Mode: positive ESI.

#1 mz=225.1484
225.1481 93 C13H21O3+ (precursor)
207.1381 100 C13H19O2+ (H2O lost)
189.1277 31 C13H17O+ (2 H2O lost)
161.1325 41 C12H17+ (CH2O2 + H2O lost)
149.0962 34 C10H13O+ (C3H8O2 lost)
147.1169 44 C11H15+ (C2H6O3 lost)
133.1012 57 C10H13+ (C3H8O3 lost)
123.0804 32 C8H11O+
121.1012 87 C9H13+
119.0856 34 C9H11+
119.0493 83 C8H7O+
109.0649 33 C7H9O+
107.0856 68 C8H11+
105.0700 36 C8H9+
99.0441 32 C5H7O2+
97.0648 33 C6H9O+
95.0856 32 C7H11+
93.0700 34 C7H9+
Ion C13H21O3+, likely [M+H]+ of C13H20O3; structure open. RT = 6.8 min

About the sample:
Source given for the study: environmental samples
Instrument: Q Exactive
Preparation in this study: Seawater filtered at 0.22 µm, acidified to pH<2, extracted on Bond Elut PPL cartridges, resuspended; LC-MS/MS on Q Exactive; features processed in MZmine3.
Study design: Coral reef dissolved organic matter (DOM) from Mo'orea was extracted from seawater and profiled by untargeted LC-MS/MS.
Method: Q Exactive LC-MS/MS, PPL extract
Setting: coral reef, Mo'orea
Material: seawater DOM (PPL extract)
Project: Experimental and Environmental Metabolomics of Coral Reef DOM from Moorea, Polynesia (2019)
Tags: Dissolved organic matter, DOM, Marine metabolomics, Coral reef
